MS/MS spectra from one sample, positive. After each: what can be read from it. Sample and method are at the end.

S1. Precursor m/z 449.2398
# WEAK (≤ 10 %)
84.044, 84.081 [C5H10N+], 87.933, 110.071 [C5H8N3+], 120.081, 122.117, 129.102, 130.050, 136.076 [C8H10NO+], 144.909, 236.920, 280.139, 303.802
# STRONG (> 10 %)
70.065 [C4H8N+], 72.081 [C4H10N+], 86.097 [C5H12N+], 143.118 [C7H15N2O+], 279.133 [C14H19N2O4+]
Best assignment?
Likely formula C22H32N4O6 ([M+H]+, ion C22H33N4O6+). Class: Polypeptides. Retention time: 2.6 min.
Chance of each structure for C22H32N4O6 [M+H]+: 9% CCC(C)C(NC(=O)CN)C(=O)N1CCCC1C(=O)NC(Cc1ccc(O)cc1)C(=O)O (in silico); 3% CC(C)CC(NC(=O)CN)C(=O)N1CCCC1C(=O)NC(Cc1ccc(O)cc1)C(=O)O (in silico); 88% other

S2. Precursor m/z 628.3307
# WEAK (≤ 10 %)
72.081 [C4H10N+], 86.097 [C5H12N+], 102.055 [C4H8NO2+], 127.087 [C6H11N2O+], 132.102 [C6H14NO2+], 214.118 [C9H16N3O3+], 256.129 [C11H18N3O4+], 302.134 [C12H20N3O6+], 397.204 [C13H29N6O8+], 416.221
# STRONG (> 10 %)
70.065 [C4H8N+], 155.082 [C7H11N2O2+], 186.124 [C8H16N3O2+], 187.071 [C7H11N2O4+], 197.128 [C10H17N2O2+], 243.134 [C11H19N2O4+], 284.124 [C12H18N3O5+], 415.219 [C18H31N4O7+]
Annotation?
Likely formula C27H45N7O10 ([M+H]+, ion C27H46N7O10+). Class: Carboxylic acids and derivatives. Retention time: 2.5 min.

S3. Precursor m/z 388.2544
# WEAK (≤ 10 %)
74.061, 84.045, 87.044, 136.076, 157.098, 201.125, 289.158, 372.229
# STRONG (> 10 %)
70.066, 72.081, 84.081, 86.096, 89.060 [C4H9O2+], 120.081, 129.102, 133.086 [C6H13O3+], 177.112 [C8H17O4+], 371.229 [C16H35O9+]
Which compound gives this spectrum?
The ion is C16H38NO9+. Class: Organooxygen compounds. Retention time: 2.4 min.

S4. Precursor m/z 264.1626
# WEAK (≤ 10 %)
70.065 [C4H8N+], 107.086 [C8H11+], 201.095 [C10H17O2S+], 215.140
# STRONG (> 10 %)
56.050 [C3H6N+], 61.011 [C2H5S+], 71.050 [C4H7O+], 72.081 [C4H10N+], 85.065 [C5H9O+], 86.097 [C5H12N+], 104.053 [C4H10NS+], 109.101 [C8H13+], 120.081 [C8H10N+], 133.102 [C10H13+], 151.112 [C10H15O+], 166.086, 187.115 [C10H19OS+], 247.136 [C12H23O3S+]
Identity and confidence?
Tentative composition C12H26NO3S+. Retention time: 2.7 min.

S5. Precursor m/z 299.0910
# WEAK (≤ 10 %)
69.034, 137.023, 180.037, 205.050
# STRONG (> 10 %)
179.034 [C9H7O4+], 197.045 [C9H9O5+], 299.091 [precursor]
Annotation?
Tentative composition C17H15O5+. Retention time: 3.1 min.

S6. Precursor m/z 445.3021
# WEAK (≤ 10 %)
74.060, 101.071, 104.053, 128.107, 129.102 [C6H13N2O+], 199.181 [C11H23N2O+], 231.171
# STRONG (> 10 %)
70.066 [C4H8N+], 72.081 [C4H10N+], 84.081 [C5H10N+], 86.097 [C5H12N+], 120.081 [C8H10N+], 173.129 [C8H17N2O2+], 187.144 [C9H19N2O2+], 201.124 [C9H17N2O3+], 215.140 [C10H19N2O3+], 245.186 [C12H25N2O3+], 405.224
Annotation?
Likely formula C21H40N4O6 ([M+H]+, ion C21H41N4O6+). Retention time: 3.0 min.

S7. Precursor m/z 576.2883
# WEAK (≤ 10 %)
84.044 [C4H6NO+], 86.092, 118.086 [C5H12NO2+], 126.055 [C6H8NO2+], 154.050 [C7H8NO3+], 171.077 [C7H11N2O3+], 197.129 [C10H17N2O2+], 243.134 [C11H19N2O4+], 459.208 [C19H31N4O9+]
# STRONG (> 10 %)
70.065 [C4H8N+], 72.081 [C4H10N+], 86.096 [C5H12N+], 102.055 [C4H8NO2+], 189.087 [C7H13N2O4+], 215.139 [C10H19N2O3+], 217.082 [C8H13N2O5+], 231.170 [C11H23N2O3+], 346.125 [C13H20N3O8+]
Which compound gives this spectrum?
Likely formula C24H41N5O11 ([M+H]+, ion C24H42N5O11+). Class: Carboxylic acids and derivatives. Retention time: 2.3 min.

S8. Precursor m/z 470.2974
# WEAK (≤ 10 %)
136.076 [C8H10NO+], 141.103 [C7H13N2O+], 183.113, 197.129 [C10H17N2O2+], 230.158, 242.152, 300.192, 332.140
# STRONG (> 10 %)
70.065 [C4H8N+], 72.081 [C4H10N+], 84.044 [C4H6NO+], 84.081 [C5H10N+], 86.097 [C5H12N+], 120.081 [C8H10N+], 129.102 [C6H13N2O+], 143.118 [C7H15N2O+], 171.113 [C8H15N2O2+], 229.155 [C11H21N2O3+]
Which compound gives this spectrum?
Likely formula C22H39N5O6 ([M+H]+, ion C22H40N5O6+). Class: Polypeptides. Retention time: 3.0 min.

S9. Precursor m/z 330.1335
# WEAK (≤ 10 %)
70.065, 72.081, 84.044, 84.081, 86.096 [C5H12N+], 121.065, 141.018, 166.022, 184.032, 191.034 [C10H7O4+], 286.080
# STRONG (> 10 %)
165.018 [C8H5O4+], 183.029 [C8H7O5+], 285.076 [C16H13O5+]
Best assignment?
The ion is C18H20NO5+. Retention time: 3.0 min.

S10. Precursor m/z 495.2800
# WEAK (≤ 10 %)
74.060 [C3H8NO+], 84.045 [C4H6NO+], 110.071 [C5H8N3+], 129.102 [C6H13N2O+], 183.113 [C9H15N2O2+], 201.124 [C9H17N2O3+], 215.139 [C10H19N2O3+], 290.163, 295.164 [C15H23N2O4+]
# STRONG (> 10 %)
70.066 [C4H8N+], 72.081 [C4H10N+], 84.081 [C5H10N+], 86.097 [C5H12N+], 120.081 [C8H10N+], 136.076 [C8H10NO+], 173.129 [C8H17N2O2+]
Annotation?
Likely formula C24H38N4O7 ([M+H]+, ion C24H39N4O7+). Class: Polypeptides. Retention time: 2.8 min.
Chance of each structure for C24H38N4O7 [M+H]+: 6% CCC(C)C(NC(=O)C(N)CO)C(=O)NC(C(=O)NC(Cc1ccc(O)cc1)C(=O)O)C(C)CC (in silico); 4% CCC(C)C(NC(=O)C(N)CO)C(=O)NC(CC(C)C)C(=O)NC(Cc1ccc(O)cc1)C(=O)O (in silico); 90% other

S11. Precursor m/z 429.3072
# WEAK (≤ 10 %)
89.060, 120.081 [C8H10N+], 126.054 [C6H8NO2+], 201.124 [C9H17N2O3+], 263.140, 389.228
# STRONG (> 10 %)
70.065 [C4H8N+], 72.081 [C4H10N+], 84.081 [C5H10N+], 86.097 [C5H12N+], 129.102 [C6H13N2O+], 136.076 [C8H10NO+], 171.149 [C9H19N2O+], 173.129 [C8H17N2O2+], 199.144 [C10H19N2O2+], 229.155 [C11H21N2O3+], 231.170 [C11H23N2O3+], 235.143 [C13H19N2O2+]
Best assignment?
Likely formula C21H40N4O5 ([M+H]+, ion C21H41N4O5+). Retention time: 2.9 min.

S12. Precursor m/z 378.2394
# WEAK (≤ 10 %)
55.055 [C4H7+], 69.070 [C5H9+], 70.066 [C4H8N+], 84.081, 87.100, 129.102, 166.086, 186.168, 219.150 [C13H19N2O+], 265.154 [C14H21N2O3+], 279.170 [C15H23N2O3+]
# STRONG (> 10 %)
72.081 [C4H10N+], 86.097 [C5H12N+], 120.081, 185.165 [C10H21N2O+], 213.160
Which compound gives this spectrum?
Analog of Leucylvaline (CC(C)CC(N)C(=O)NC(C(=O)O)C(C)C); mass difference +147.0684, +C9H9NO. Likely C20H31N3O4, observed as [M+H]+. Treat the relationship as a lead only. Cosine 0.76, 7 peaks. Retention time: 3.0 min.

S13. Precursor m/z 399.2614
# WEAK (≤ 10 %)
56.050, 71.069, 71.086, 104.053, 116.071 [C5H10NO2+], 129.055 [C6H9O3+], 136.076 [C8H10NO+], 147.065, 147.113, 183.149
# STRONG (> 10 %)
70.065 [C4H8N+], 72.081 [C4H10N+], 84.081 [C5H10N+], 86.097 [C5H12N+], 120.081 [C8H10N+], 129.102 [C6H13N2O+], 143.118 [C7H15N2O+], 229.155 [C11H21N2O3+]
What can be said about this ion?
Likely formula C19H34N4O5 ([M+H]+, ion C19H35N4O5+). Retention time: 2.9 min.
Chance of each structure for C19H34N4O5 [M+H]+: 10% CCC(C)C(NC(=O)C1CCCN1C(=O)C(NC(=O)C(C)N)C(C)C)C(=O)O; 90% other

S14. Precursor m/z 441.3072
# WEAK (≤ 10 %)
84.081 [C5H10N+], 116.071 [C5H10NO2+], 129.102 [C6H13N2O+], 168.011, 169.135, 178.085, 185.094, 196.097, 211.145 [C11H19N2O2+], 230.158
# STRONG (> 10 %)
70.065 [C4H8N+], 72.081 [C4H10N+], 86.097 [C5H12N+], 120.081 [C8H10N+], 136.076 [C8H10NO+], 185.165 [C10H21N2O+], 215.140 [C10H19N2O3+], 229.155 [C11H21N2O3+]
Best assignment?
Likely formula C22H40N4O5 ([M+H]+, ion C22H41N4O5+). Class: Polypeptides. Retention time: 3.0 min.

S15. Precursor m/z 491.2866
# WEAK (≤ 10 %)
84.045 [C4H6NO+], 84.081 [C5H10N+], 104.053, 110.071 [C5H8N3+], 129.103 [C6H13N2O+], 163.045, 169.134 [C9H17N2O+], 185.165 [C10H21N2O+], 201.124 [C9H17N2O3+], 231.986, 243.134 [C11H19N2O4+]
# STRONG (> 10 %)
70.066 [C4H8N+], 72.081 [C4H10N+], 86.097 [C5H12N+], 120.081 [C8H10N+], 136.076 [C8H10NO+], 215.139 [C10H19N2O3+], 279.133 [C14H19N2O4+]
Annotation?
Likely formula C25H38N4O6 ([M+H]+, ion C25H39N4O6+). Retention time: 2.7 min.
Chance of each structure for C25H38N4O6 [M+H]+: 8% CCC(C)C(N)C(=O)NC(C(=O)N1CCCC1C(=O)NC(Cc1ccc(O)cc1)C(=O)O)C(C)C (in silico); 3% CCC(C)C(NC(=O)C(N)C(C)C)C(=O)N1CCCC1C(=O)NC(Cc1ccc(O)cc1)C(=O)O (in silico); 89% other

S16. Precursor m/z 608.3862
# WEAK (≤ 10 %)
84.081, 87.044 [C4H7O2+], 87.100, 120.081, 131.070 [C6H11O3+], 140.068, 187.107, 310.714, 317.108, 406.682, 518.233
# STRONG (> 10 %)
70.065, 72.081, 86.097, 89.060 [C4H9O2+], 133.086 [C6H13O3+], 136.075, 177.112 [C8H17O4+]
Annotation?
The ion is C26H58NO14+. Class: Organooxygen compounds. Retention time: 3.1 min.

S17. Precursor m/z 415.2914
# WEAK (≤ 10 %)
69.070, 84.081 [C5H10N+], 116.071, 120.081, 129.102 [C6H13N2O+], 143.118 [C7H15N2O+], 159.091, 185.165 [C10H21N2O+], 255.150, 272.176
# STRONG (> 10 %)
70.065 [C4H8N+], 72.081 [C4H10N+], 86.097 [C5H12N+], 157.134 [C8H17N2O+], 171.113 [C8H15N2O2+], 185.129 [C9H17N2O2+], 231.171 [C11H23N2O3+], 245.186 [C12H25N2O3+]
Which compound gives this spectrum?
Likely formula C20H38N4O5 ([M+H]+, ion C20H39N4O5+). Class: Polypeptides. Retention time: 3.0 min.
Chance of each structure for C20H38N4O5 [M+H]+: 7% CCC(C)C(NC(=O)C(NC(=O)C(NC(=O)C(C)N)C(C)CC)C(C)C)C(=O)O (in silico); 3% CCC(C)C(NC(=O)C(C)N)C(=O)NC(C(=O)NC(CC(C)C)C(=O)O)C(C)C (in silico); 90% other

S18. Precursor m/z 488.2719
# WEAK (≤ 10 %)
84.081 [C5H10N+], 101.071 [C4H9N2O+], 102.055 [C4H8NO2+], 129.066 [C5H9N2O2+], 129.102 [C6H13N2O+], 130.050 [C5H8NO3+], 147.077 [C5H11N2O3+], 201.123 [C9H17N2O3+], 212.103 [C9H14N3O3+], 215.139 [C10H19N2O3+], 229.119 [C10H17N2O4+], 240.098 [C10H14N3O4+], 258.108 [C10H16N3O5+], 286.323
# STRONG (> 10 %)
70.065 [C4H8N+], 72.081 [C4H10N+], 84.044 [C4H6NO+], 86.096 [C5H12N+]
Best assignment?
Likely formula C21H37N5O8 ([M+H]+, ion C21H38N5O8+). Retention time: 2.3 min.

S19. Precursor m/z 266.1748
# WEAK (≤ 10 %)
70.065 [C4H8N+], 84.081 [C5H10N+], 93.057, 110.071, 121.890, 129.102, 130.086 [C6H12NO2+], 147.112, 166.086 [C9H12NO2+], 171.113, 176.144 [C12H18N+], 220.906, 222.148 [C13H20NO2+]
# STRONG (> 10 %)
72.081 [C4H10N+], 86.096 [C5H12N+], 120.081 [C8H10N+], 204.138 [C13H18NO+], 266.175 [precursor]
What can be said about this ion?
The ion is C15H24NO3+. Class: Carboxylic acids and derivatives. Retention time: 2.2 min.
Chance of each structure for C15H23NO3 [M+H]+: 21% oxprenolol, C=CCOc1ccccc1OCC(O)CNC(C)C; 79% other

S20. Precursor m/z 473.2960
# WEAK (≤ 10 %)
84.044, 84.081 [C5H10N+], 102.055 [C4H8NO2+], 120.081 [C8H10N+], 129.102 [C6H13N2O+], 132.102, 183.113 [C9H15N2O2+], 197.128 [C10H17N2O2+], 231.170, 347.077
# STRONG (> 10 %)
70.066 [C4H8N+], 72.081 [C4H10N+], 86.097 [C5H12N+], 201.122, 215.139 [C10H19N2O3+], 229.118 [C10H17N2O4+], 243.134 [C11H19N2O4+], 245.186 [C12H25N2O3+]
Annotation?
Likely formula C22H40N4O7 ([M+H]+, ion C22H41N4O7+). Retention time: 3.0 min.

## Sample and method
Species: Rattus norvegicus
Instrument: maXis
Study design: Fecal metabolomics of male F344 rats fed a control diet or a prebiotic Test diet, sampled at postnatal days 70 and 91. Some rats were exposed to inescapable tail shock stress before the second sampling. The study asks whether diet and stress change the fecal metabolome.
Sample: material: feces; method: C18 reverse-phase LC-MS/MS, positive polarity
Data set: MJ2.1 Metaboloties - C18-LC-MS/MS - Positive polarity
